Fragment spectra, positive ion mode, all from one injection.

Spectrum(title="S1", precursor_mz=270.1926, charge="1+", peakList=[(60.0558, 40), (69.0699, 13), (70.0651, 89, "C4H8N+"), (71.0489, 11), (72.0807, 18), (84.0807, 15), (85.0395, 20), (86.0963, 152, "C5H12N+"), (96.0805, 9), (98.0599, 255, "C5H8NO+"), (110.0601, 49, "C6H8NO+"), (110.0713, 12), (112.0867, 18), (113.1073, 52, "C6H13N2+"), (129.1021, 10), (138.1276, 42, "C9H16N+"), (141.1020, 53, "C7H13N2O+"), (155.0810, 10), (156.0770, 8), (166.1226, 51, "C10H16NO+"), (175.1188, 13), (182.1652, 27), (183.1490, 386, "C10H19N2O+ (loss of C2H5N3O)"), (199.1799, 14), (210.1600, 24), (211.1438, 677, "C11H19N2O2+ (loss of CH5N3)"), (225.1703, 11), (253.1652, 76, "C12H21N4O2+ (loss of NH3)"), (270.1920, 1000, "C12H24N5O2+ precursor")])
Annotation: Likely formula C12H23N5O2 ([M+H]+, ion C12H24N5O2+). Retention 3.2 min.
Structure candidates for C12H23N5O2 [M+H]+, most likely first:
- cyclo(L-Leu-Arg), CC(C)CC1NC(=O)C(CCCNC(=N)N)NC1=O (0.44)
- CCC(C)C1NC(=O)C(CCCNC(=N)N)NC1=O (in silico) (0.07)
- none of these (0.49)

Spectrum(title="S2", precursor_mz=274.1765, charge="1+", peakList=[(55.0545, 39), (56.0497, 10), (70.0652, 30), (72.0807, 1000, "C4H10N+"), (84.0442, 39), (84.0807, 133, "C5H10N+"), (86.0963, 242, "C5H12N+"), (115.0865, 167, "C5H11N2O+"), (116.0703, 14), (118.0862, 125, "C5H12NO2+"), (120.0809, 19), (126.0217, 23), (129.1021, 846, "C6H13N2O+"), (132.1016, 94, "C6H14NO2+"), (143.0814, 132, "C6H11N2O2+"), (143.1180, 16), (144.0654, 43, "C6H10NO3+"), (149.0596, 19), (157.0969, 324, "C7H13N2O2+"), (157.1340, 19), (161.0918, 35), (171.1127, 14), (175.1078, 18), (203.1386, 38), (274.1747, 22, "C12H24N3O4+ precursor")])
Annotation: Likely formula C12H23N3O4 ([M+H]+, ion C12H24N3O4+). Retention 3.2 min.
Structure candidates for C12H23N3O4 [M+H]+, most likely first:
- Ala-Ala-Ile, CCC(C)C(NC(=O)C(C)NC(=O)C(C)N)C(=O)O (0.12)
- Gly-Val-Val, CC(C)C(NC(=O)C(NC(=O)CN)C(C)C)C(=O)O (0.12)
- none of these (0.76)

Spectrum(title="S3", precursor_mz=205.0975, charge="1+", peakList=[(74.0235, 19, "C2H4NO2+"), (91.0542, 15, "C7H7+"), (115.0539, 20, "C9H7+ (loss of C2H6N2O2)"), (117.0699, 26, "C9H9+ (loss of C2H4N2O2)"), (118.0650, 371, "C8H8N+ from *c1c[nH]c2ccccc12"), (130.0648, 28, "C9H8N+ indolylmethyl (quinolinium)"), (132.0807, 109, "C9H10N+ from *Cc1c[nH]c2ccccc12"), (142.0650, 46, "C10H8N+ (loss of CH5NO2)"), (143.0727, 42), (144.0807, 199, "C10H10N+ (loss of CH3NO2)"), (146.0599, 926, "C9H8NO+ (loss of C2H5NO)"), (159.0916, 100, "C10H11N2+ tryptophan immonium"), (160.0757, 10, "C10H10NO+ (loss of CH3NO)"), (170.0599, 74, "C11H8NO+ (loss of H2O + NH3)"), (188.0704, 1000, "C11H10NO2+ (loss of NH3)"), (205.0967, 14, "C11H13N2O2+ precursor")])
Annotation: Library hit: Tryptophan; C11H12N2O2; [M+H]+; NC(Cc1c[nH]c2ccccc12)C(=O)O. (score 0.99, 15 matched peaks). Retention 3.2 min.

Spectrum(title="S4", precursor_mz=260.1607, charge="1+", peakList=[(56.0497, 13), (69.0699, 12), (70.0651, 65, "C4H8N+"), (72.0808, 39), (75.0554, 10), (83.0602, 11), (84.0444, 26), (84.0807, 121, "C5H10N+"), (85.0841, 15), (86.0963, 1000, "C5H12N+"), (101.0709, 709, "C4H9N2O+"), (110.0714, 14), (113.0593, 17), (120.0807, 79, "C8H10N+"), (129.0658, 423, "C5H9N2O2+"), (129.1022, 30), (130.0858, 29), (132.1018, 694, "C6H14NO2+"), (136.0760, 19), (143.1179, 69, "C7H15N2O+"), (157.1328, 12), (189.1230, 121, "C8H17N2O3+ (loss of C3H5NO)"), (203.1392, 33), (242.1497, 21), (260.1599, 23, "C11H22N3O4+ precursor")])
Annotation: Likely formula C11H21N3O4 ([M+H]+, ion C11H22N3O4+). Retention 3.2 min.

Spectrum(title="S5", precursor_mz=318.1662, charge="1+", peakList=[(56.0496, 57, "C3H6N+"), (70.0651, 114, "C4H8N+"), (72.0807, 222, "C4H10N+"), (74.0600, 105, "C3H8NO+"), (75.0552, 28), (84.0443, 494, "C4H6NO+"), (84.0806, 33), (85.0283, 29), (86.0963, 1000, "C5H12N+"), (88.0392, 65, "C3H6NO2+"), (96.0443, 133, "C5H6NO+"), (101.0709, 93, "C4H9N2O+"), (102.0549, 337, "C4H8NO2+"), (114.0550, 51, "C5H8NO2+"), (115.0865, 29), (116.0705, 49, "C5H10NO2+"), (124.0392, 145, "C6H6NO2+"), (128.1068, 51, "C7H14NO+"), (129.1021, 29), (130.0499, 106, "C5H8NO3+"), (130.0654, 27), (132.1018, 544, "C6H14NO2+"), (141.0657, 424, "C6H9N2O2+"), (142.0499, 37), (143.1178, 220, "C7H15N2O+"), (159.0763, 420, "C6H11N2O3+"), (169.0606, 33), (171.1123, 31), (173.1282, 375, "C8H17N2O2+"), (187.0711, 536, "C7H11N2O4+"), (189.1233, 280, "C8H17N2O3+"), (201.1232, 214, "C9H17N2O3+"), (243.1336, 37), (247.1277, 43, "C10H19N2O5+ (loss of C3H5NO)"), (254.1491, 27), (318.1665, 60, "C13H24N3O6+ precursor")])
Annotation: Likely formula C13H23N3O6 ([M+H]+, ion C13H24N3O6+). Likely class: Carboxylic acids and derivatives. Retention 3.3 min.
Structure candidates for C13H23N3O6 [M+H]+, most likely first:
- Glu-Gly-Leu, CC(C)CC(NC(=O)CNC(=O)C(N)CCC(=O)O)C(=O)O (0.16)
- Glu-Gly-Ile, CCC(C)C(NC(=O)CNC(=O)C(N)CCC(=O)O)C(=O)O (0.08)
- none of these (0.76)

Spectrum(title="S6", precursor_mz=223.1080, charge="1+", peakList=[(72.0807, 32), (84.0807, 16), (86.0963, 21), (103.0540, 26, "C8H7+"), (107.0490, 11), (120.0807, 1000, "C8H10N+ phenylalanine immonium"), (129.1022, 10), (131.0490, 19, "C9H7O+ (loss of C2H8N2O2)"), (149.0599, 15, "C9H9O2+ from *C(Cc1ccccc1)C(=O)O"), (166.0861, 371, "C9H12NO2+ from *NC(Cc1ccccc1)C(=O)O"), (177.1021, 136, "C10H13N2O+ (loss of CH2O2)"), (223.1076, 30, "C11H15N2O3+ precursor")])
Annotation: Glycyl-L-phenylalanine, C11H14N2O3, [M+H]+, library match (level 2). SMILES NCC(=O)NC(Cc1ccccc1)C(=O)O. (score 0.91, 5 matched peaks). Retention 3.3 min.

Spectrum(title="S7", precursor_mz=290.1714, charge="1+", peakList=[(56.0497, 75, "C3H6N+"), (58.0653, 34), (60.0445, 477, "C2H6NO+"), (70.0288, 18), (70.0652, 74, "C4H8N+"), (72.0807, 71, "C4H10N+"), (74.0599, 448, "C3H8NO+"), (75.0555, 13), (83.0603, 47, "C4H7N2+"), (84.0445, 74, "C4H6NO+"), (84.0807, 55, "C5H10N+"), (86.0598, 89, "C4H8NO+"), (86.0963, 919, "C5H12N+"), (87.0552, 221, "C3H7N2O+"), (103.0862, 19), (110.0711, 35), (113.0708, 100, "C5H9N2O+"), (120.0807, 56, "C8H10N+"), (128.1062, 17), (129.1021, 36), (131.0814, 1000, "C5H11N2O2+"), (132.1018, 609, "C6H14NO2+"), (141.0662, 15), (143.1179, 120, "C7H15N2O+"), (159.0764, 875, "C6H11N2O3+"), (171.1128, 24), (173.1282, 52, "C8H17N2O2+"), (183.1140, 12), (189.1232, 175, "C8H17N2O3+"), (201.1235, 31), (203.1384, 65, "C9H19N2O3+ (loss of C3H5NO2)"), (219.1338, 96, "C9H19N2O4+ (loss of C3H5NO)"), (245.1491, 22), (254.1495, 14), (272.1606, 44, "C12H22N3O4+ (loss of H2O)"), (290.1702, 82, "C12H24N3O5+ precursor")])
Annotation: Likely formula C12H23N3O5 ([M+H]+, ion C12H24N3O5+). Retention 3.3 min.
Structure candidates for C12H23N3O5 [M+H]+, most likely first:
- Thr-Gly-Leu, CC(C)CC(NC(=O)CNC(=O)C(N)C(C)O)C(=O)O (0.29)
- Thr-Gly-Ile, CCC(C)C(NC(=O)CNC(=O)C(N)C(C)O)C(=O)O (0.13)
- none of these (0.58)

Spectrum(title="S8", precursor_mz=261.1448, charge="1+", peakList=[(56.0496, 20, "C3H6N+"), (69.0699, 56), (72.0808, 12), (84.0443, 531, "C4H6NO+"), (84.0807, 11), (85.0281, 10), (86.0601, 12, "C4H8NO+"), (86.0963, 1000, "C5H12N+"), (102.0548, 17, "C4H8NO2+"), (114.0549, 11), (130.0499, 122, "C5H8NO3+"), (132.1019, 534, "C6H14NO2+"), (142.0497, 22, "C6H8NO3+"), (152.1067, 11, "C9H14NO+"), (170.1174, 30, "C9H16NO2+ (loss of C2H5NO3)"), (198.1123, 120, "C10H16NO3+ (loss of CH5NO2)"), (243.1337, 15, "C11H19N2O4+ (loss of H2O)"), (244.1175, 91, "C11H18NO5+ (loss of NH3)"), (261.1441, 224, "C11H21N2O5+ precursor")])
Annotation: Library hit: gamma-Glutamylleucine; C11H20N2O5; [M+H]+; CC(C)CC(N=C(O)CCC(N)C(=O)O)C(=O)O. Regioisomers cannot be ruled out by MS2. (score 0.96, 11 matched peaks). Retention 3.3 min.

Spectrum(title="S9", precursor_mz=205.0974, charge="1+", peakList=[(55.9348, 15), (74.0238, 20, "C2H4NO2+"), (91.0542, 14, "C7H7+"), (115.0542, 26, "C9H7+ (loss of C2H6N2O2)"), (117.0572, 12), (117.0701, 18, "C9H9+ (loss of C2H4N2O2)"), (118.0651, 354, "C8H8N+ from *c1c[nH]c2ccccc12"), (120.0808, 60), (130.0651, 29, "C9H8N+ indolylmethyl (quinolinium)"), (132.0806, 89, "C9H10N+ from *Cc1c[nH]c2ccccc12"), (142.0652, 29, "C10H8N+ (loss of CH5NO2)"), (143.0728, 52), (144.0806, 196, "C10H10N+ (loss of CH3NO2)"), (146.0600, 911, "C9H8NO+ (loss of C2H5NO)"), (149.0232, 57), (159.0914, 84, "C10H11N2+ tryptophan immonium"), (160.0758, 19, "C10H10NO+ (loss of CH3NO)"), (163.9401, 15), (170.0600, 58, "C11H8NO+ (loss of H2O + NH3)"), (181.9511, 10), (188.0704, 1000, "C11H10NO2+ (loss of NH3)"), (205.0966, 23, "C11H13N2O2+ precursor")])
Annotation: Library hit: Tryptophan; C11H12N2O2; [M+H]+; NC(Cc1c[nH]c2ccccc12)C(=O)O. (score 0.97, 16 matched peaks). Retention 3.3 min.

Spectrum(title="S10", precursor_mz=304.1875, charge="1+", peakList=[(56.0497, 223, "C3H6N+"), (58.0652, 67, "C3H8N+"), (60.0445, 184, "C2H6NO+"), (68.0495, 65, "C4H6N+"), (69.0698, 76, "C5H9+"), (70.0651, 308, "C4H8N+"), (72.0807, 618, "C4H10N+"), (74.0600, 811, "C3H8NO+"), (83.0603, 76, "C4H7N2+"), (84.0443, 116, "C4H6NO+"), (84.0807, 139, "C5H10N+"), (85.0284, 59, "C4H5O2+"), (86.0963, 854, "C5H12N+"), (87.0551, 126, "C3H7N2O+"), (87.0997, 82), (100.0756, 336, "C5H10NO+"), (101.0709, 241, "C4H9N2O+"), (107.0491, 822, "C7H7O+"), (110.0598, 110, "C6H8NO+"), (110.0713, 68, "C5H8N3+"), (113.0594, 50, "C6H9O2+"), (113.0708, 381, "C5H9N2O+"), (114.0914, 123, "C6H12NO+"), (116.0705, 681, "C5H10NO2+"), (120.0804, 132, "C8H10N+"), (127.0862, 110, "C6H11N2O+"), (129.1022, 64, "C6H13N2O+"), (132.1018, 310, "C6H14NO2+"), (145.0970, 926, "C6H13N2O2+"), (159.1127, 713, "C7H15N2O2+"), (161.0740, 124), (173.0919, 1000, "C7H13N2O3+"), (187.1076, 369, "C8H15N2O3+"), (203.1393, 105, "C9H19N2O3+"), (233.1485, 103, "C10H21N2O4+ (loss of C3H5NO)"), (286.1762, 95, "C13H24N3O4+ (loss of H2O)")])
Annotation: Likely formula C13H25N3O5 ([M+H]+, ion C13H26N3O5+). Likely class: Polypeptides. Retention 3.3 min.
Structure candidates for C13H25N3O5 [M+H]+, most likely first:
- Thr-Ala-Ile, CCC(C)C(NC(=O)C(C)NC(=O)C(N)C(C)O)C(=O)O (0.26)
- Thr-Ala-Leu, CC(C)CC(NC(=O)C(C)NC(=O)C(N)C(C)O)C(=O)O (0.09)
- none of these (0.65)

Spectrum(title="S11", precursor_mz=389.2031, charge="1+", peakList=[(55.0544, 47, "C4H7+"), (56.0497, 80, "C3H6N+"), (70.0651, 196, "C4H8N+"), (72.0807, 453, "C4H10N+"), (74.0599, 60, "C3H8NO+"), (83.0603, 228, "C4H7N2+"), (84.0443, 884, "C4H6NO+"), (84.0807, 301, "C5H10N+"), (85.0839, 55), (86.0963, 1000, "C5H12N+"), (88.0390, 50, "C3H6NO2+"), (101.0709, 133, "C4H9N2O+"), (102.0548, 403, "C4H8NO2+"), (110.0712, 46, "C5H8N3+"), (120.0807, 161, "C8H10N+"), (129.0657, 268, "C5H9N2O2+"), (129.1025, 134, "C6H13N2O+"), (132.1018, 424, "C6H14NO2+"), (141.0656, 117, "C6H9N2O2+"), (143.1177, 102, "C7H15N2O+"), (159.0767, 100, "C6H11N2O3+"), (167.0814, 69, "C8H11N2O2+"), (187.0712, 163, "C7H11N2O4+"), (195.0764, 48, "C9H11N2O3+"), (197.1284, 75, "C10H17N2O2+"), (201.0881, 69), (201.1234, 74, "C9H17N2O3+"), (203.1386, 98, "C9H19N2O3+"), (212.1027, 156, "C9H14N3O3+"), (213.0867, 52, "C9H13N2O4+"), (230.1137, 52, "C9H16N3O4+"), (240.0976, 179, "C10H14N3O4+"), (241.0816, 83, "C10H13N2O5+"), (243.1339, 126, "C11H19N2O4+"), (258.1079, 227, "C10H16N3O5+"), (371.1912, 223, "C16H27N4O6+ (loss of H2O)")])
Annotation: Likely formula C16H28N4O7 ([M+H]+, ion C16H29N4O7+). Retention 3.3 min.
Structure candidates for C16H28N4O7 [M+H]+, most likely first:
- Gln-Glu-Ile, CCC(C)C(NC(=O)C(CCC(=O)O)NC(=O)C(N)CCC(N)=O)C(=O)O (0.06)
- Glu-Gln-Ile, CCC(C)C(NC(=O)C(CCC(N)=O)NC(=O)C(N)CCC(=O)O)C(=O)O (0.04)
- none of these (0.90)

Spectrum(title="S12", precursor_mz=318.1662, charge="1+", peakList=[(56.0497, 58, "C3H6N+"), (70.0651, 289, "C4H8N+"), (72.0807, 246, "C4H10N+"), (74.0599, 98, "C3H8NO+"), (84.0443, 374, "C4H6NO+"), (84.0808, 84, "C5H10N+"), (86.0963, 1000, "C5H12N+"), (88.0391, 72, "C3H6NO2+"), (96.0443, 98, "C5H6NO+"), (101.0710, 78, "C4H9N2O+"), (102.0549, 173, "C4H8NO2+"), (107.0494, 70, "C7H7O+"), (110.0714, 53, "C5H8N3+"), (114.0550, 43, "C5H8NO2+"), (116.0704, 80, "C5H10NO2+"), (120.0807, 49, "C8H10N+"), (124.0394, 57, "C6H6NO2+"), (128.1069, 47, "C7H14NO+"), (129.1020, 85, "C6H13N2O+"), (130.0502, 85, "C5H8NO3+"), (132.1018, 528, "C6H14NO2+"), (141.0657, 314, "C6H9N2O2+"), (143.1178, 223, "C7H15N2O+"), (156.0474, 35), (157.0758, 36), (159.0763, 324, "C6H11N2O3+"), (166.0860, 34), (169.0606, 46, "C7H9N2O3+"), (173.1283, 337, "C8H17N2O2+"), (187.0712, 407, "C7H11N2O4+"), (189.1232, 318, "C8H17N2O3+"), (201.1233, 231, "C9H17N2O3+"), (215.1392, 42, "C10H19N2O3+"), (247.1282, 47, "C10H19N2O5+ (loss of C3H5NO)"), (254.1505, 46, "C12H20N3O3+ (loss of CH2O2 + H2O)"), (318.1650, 52, "C13H24N3O6+ precursor")])
Annotation: Likely formula C13H23N3O6 ([M+H]+, ion C13H24N3O6+). Likely class: Carboxylic acids and derivatives. Retention 3.3 min.
Structure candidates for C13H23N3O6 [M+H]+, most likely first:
- Glu-Gly-Leu, CC(C)CC(NC(=O)CNC(=O)C(N)CCC(=O)O)C(=O)O (0.16)
- Glu-Gly-Ile, CCC(C)C(NC(=O)CNC(=O)C(N)CCC(=O)O)C(=O)O (0.08)
- none of these (0.76)

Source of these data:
Species: Mus musculus
Instrument: Q Exactive
Title: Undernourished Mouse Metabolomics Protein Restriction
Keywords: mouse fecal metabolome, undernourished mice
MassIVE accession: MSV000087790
